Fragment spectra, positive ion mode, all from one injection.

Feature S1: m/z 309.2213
tall, over 50%: m/z 93.071 [C7H9+]	105.070 [C8H9+]	119.086 [C9H11+]	121.101 [C9H13+]	309.221 [precursor]
medium, 15 to 50%: m/z 67.055 [C5H7+]	81.071 [C6H9+]	91.055 [C7H7+]	95.050 [C6H7O+]	95.086 [C7H11+]
-> The ion is C22H29O+. (p = 0.97). CE 27.5.
Chance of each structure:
- CC(C=CC=C(C)C=CC1C(C)=CC(O)CC1(C)C)=CC=CC=O as [M+H-H2O]+: 0.19
- CC(C=CC=C(C)C=CC=CC1=C(C)C=CCC1(C)C)=CC=O as [M+H]+: 0.11
- 2,6,11,15-tetramethyloctadeca-2,4,6,8,10,12,14,16-octaenal, CC=CC(C)=CC=CC(C)=CC=CC=C(C)C=CC=C(C)C=O as [M+H]+: 0.04
- not listed: 0.66

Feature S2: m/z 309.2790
tall, over 50%: m/z 81.071 [C6H9+]	95.086 [C7H11+]	109.102 [C8H13+]	147.044
medium, 15 to 50%: m/z 67.055 [C5H7+]	69.071 [C5H9+]	93.071 [C7H9+]	107.086 [C8H11+]	123.117 [C9H15+]	291.268 [C20H35O+ (H2O lost)]
-> The ion is C20H37O2+. (p = 1.00). CE 27.5.

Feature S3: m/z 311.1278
tall, over 50%: m/z 137.060 [C8H9O2+]	191.086 [C15H11+]	219.081 [C16H11O+ (C3H8O3 lost)]	251.107 [C17H15O2+ (C2H4O2 lost)]	279.102 [C18H15O3+ (CH4O lost)]	311.128 [precursor]
medium, 15 to 50%: m/z 72.082	149.024 [C8H5O3+]	187.075 [C12H11O2+]	247.076 [C17H11O2+ (C2H8O2 lost)]
-> The ion is C19H19O4+. (p = 1.00). CE 27.5.

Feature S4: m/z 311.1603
tall, over 50%: m/z 72.082 [C4H10N+]
medium, 15 to 50%: m/z 89.108 [C4H13N2+]	107.050 [C7H7O+]	294.134 [C15H20NO5+ (NH3 lost)]	311.160 [precursor]
short, up to 15%: m/z 73.066 [C4H9O+]	133.065 [C9H9O+]	177.055 [C10H9O3+]	276.123 [C15H18NO4+ (H2O + NH3 lost)]	293.150 [C15H21N2O4+ (H2O lost)]
-> Ion C15H23N2O5+, likely [M+H]+ of C15H22N2O5; structure open. (p = 0.99). CE 27.5.

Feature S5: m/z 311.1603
tall, over 50%: m/z 72.082 [C4H10N+]
medium, 15 to 50%: m/z 89.108 [C4H13N2+]	107.050 [C7H7O+]	294.134 [C15H20NO5+ (NH3 lost)]	311.160 [precursor]
short, up to 15%: m/z 73.066 [C4H9O+]	133.065 [C9H9O+]	177.055 [C10H9O3+]	276.123 [C15H18NO4+ (H2O + NH3 lost)]	293.150 [C15H21N2O4+ (H2O lost)]
-> Ion C15H23N2O5+, likely [M+H]+ of C15H22N2O5; structure open. (p = 0.99). CE 27.5.

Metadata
Study organism: Pterocarpus macrocarpus
MS platform: Q Exactive
Project: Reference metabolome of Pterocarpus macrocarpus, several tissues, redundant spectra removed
